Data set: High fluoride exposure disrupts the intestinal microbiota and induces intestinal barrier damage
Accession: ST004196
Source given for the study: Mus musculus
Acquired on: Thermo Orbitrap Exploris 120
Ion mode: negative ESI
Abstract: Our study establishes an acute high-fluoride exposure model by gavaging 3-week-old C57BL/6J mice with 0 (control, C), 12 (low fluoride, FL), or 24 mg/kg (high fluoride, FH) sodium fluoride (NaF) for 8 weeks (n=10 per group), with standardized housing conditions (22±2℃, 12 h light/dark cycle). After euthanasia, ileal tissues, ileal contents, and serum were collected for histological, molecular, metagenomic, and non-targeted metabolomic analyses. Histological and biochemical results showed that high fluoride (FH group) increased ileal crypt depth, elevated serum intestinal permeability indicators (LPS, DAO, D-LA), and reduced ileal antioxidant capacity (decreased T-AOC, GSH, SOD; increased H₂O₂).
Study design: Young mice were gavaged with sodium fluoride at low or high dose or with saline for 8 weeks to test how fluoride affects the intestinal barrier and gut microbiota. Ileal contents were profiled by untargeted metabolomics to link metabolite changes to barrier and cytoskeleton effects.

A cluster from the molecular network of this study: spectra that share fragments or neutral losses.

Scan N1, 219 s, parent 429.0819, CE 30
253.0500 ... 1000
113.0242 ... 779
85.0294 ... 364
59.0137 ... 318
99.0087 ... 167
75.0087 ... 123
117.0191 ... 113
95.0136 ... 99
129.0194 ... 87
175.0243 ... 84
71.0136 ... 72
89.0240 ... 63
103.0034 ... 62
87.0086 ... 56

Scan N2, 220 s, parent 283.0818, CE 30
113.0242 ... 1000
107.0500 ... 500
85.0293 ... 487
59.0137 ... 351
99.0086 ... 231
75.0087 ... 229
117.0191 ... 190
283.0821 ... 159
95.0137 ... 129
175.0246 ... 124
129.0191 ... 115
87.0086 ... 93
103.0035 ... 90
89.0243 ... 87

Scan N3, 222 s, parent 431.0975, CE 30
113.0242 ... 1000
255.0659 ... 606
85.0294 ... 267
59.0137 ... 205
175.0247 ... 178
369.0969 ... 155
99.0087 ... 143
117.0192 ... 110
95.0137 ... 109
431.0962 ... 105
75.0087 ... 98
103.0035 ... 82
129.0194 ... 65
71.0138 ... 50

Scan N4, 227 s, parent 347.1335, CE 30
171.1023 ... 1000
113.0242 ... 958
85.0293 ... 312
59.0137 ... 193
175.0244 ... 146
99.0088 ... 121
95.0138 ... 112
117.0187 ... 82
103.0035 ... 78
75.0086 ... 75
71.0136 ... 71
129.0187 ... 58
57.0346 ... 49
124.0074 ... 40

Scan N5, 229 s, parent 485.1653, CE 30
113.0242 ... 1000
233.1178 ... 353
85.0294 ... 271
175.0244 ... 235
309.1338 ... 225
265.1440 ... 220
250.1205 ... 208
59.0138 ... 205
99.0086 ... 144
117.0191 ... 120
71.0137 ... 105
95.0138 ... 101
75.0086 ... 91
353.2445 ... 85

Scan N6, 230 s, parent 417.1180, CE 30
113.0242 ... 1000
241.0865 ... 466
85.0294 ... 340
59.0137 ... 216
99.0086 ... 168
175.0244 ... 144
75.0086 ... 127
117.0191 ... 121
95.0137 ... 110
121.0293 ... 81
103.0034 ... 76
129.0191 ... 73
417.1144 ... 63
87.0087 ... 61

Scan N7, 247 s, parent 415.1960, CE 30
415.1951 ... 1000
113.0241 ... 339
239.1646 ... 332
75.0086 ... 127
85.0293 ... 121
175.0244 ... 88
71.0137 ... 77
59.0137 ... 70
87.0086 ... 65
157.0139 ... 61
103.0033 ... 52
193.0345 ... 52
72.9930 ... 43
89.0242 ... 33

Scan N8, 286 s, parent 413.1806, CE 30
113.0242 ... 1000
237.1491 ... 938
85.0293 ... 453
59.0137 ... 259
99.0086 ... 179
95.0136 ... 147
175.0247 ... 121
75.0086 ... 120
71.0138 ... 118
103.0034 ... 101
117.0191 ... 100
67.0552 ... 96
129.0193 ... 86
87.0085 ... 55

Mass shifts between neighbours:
N2 to N6: +134.0362, +C8H6O2
N2 to N8: +130.0988, +C7H14O2
N2 to N1: +146.0001, +C8H2O3
N2 to N7: +132.1142, +C7H16O2
N2 to N5: +202.0835, +C9H14O5
N6 to N3: +13.9795, +O -H2
N4 to N8: +66.0471, +C5H6

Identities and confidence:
N2: [M-H]- of P-cresol glucuronide (C13H16O7); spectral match. Cc1ccc(OC2OC(C(=O)O)C(O)C(O)C2O)cc1 A positional isomer or stereoisomer could give the same spectrum. (Organic oxygen compounds / Organooxygen compounds)
N6: Ion C21H21O9-, likely [M-H]- of C21H22O9; structure open.
N8: Ion C20H29O9-, likely [M-H]- of C20H30O9; structure open.
N1: Level 2: 3,4,5-trihydroxy-6-(5-hydroxy-4-oxo-2-phenylchromen-7-yl)oxyoxane-2-carboxylic acid | C21H18O10 | [M-H]- | O=C(O)C1OC(Oc2cc(O)c3c(=O)cc(-c4ccccc4)oc3c2)C(O)C(O)C1O A positional isomer or stereoisomer could give the same spectrum. (Phenylpropanoids and polyketides > Flavonoids)
N7: Composition C20H31O9-; not identified further. Estimated probability 1.00.
N5: Ion C22H29O12-, likely [M-H]- of C22H30O12; structure open. Estimated probability 0.98.
N3: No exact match. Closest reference: Phenyl glucuronide, O=C(O)C1OC(Oc2ccccc2)C(O)C(O)C1O ([M-H]- 269.0667), shifted by +162.0317 (+C9H6O3). Ion C21H19O10-, neutral C21H20O10.
N4: Ion C15H23O9-, likely [M-H]- of C15H24O9; structure open. Estimated probability 0.96.
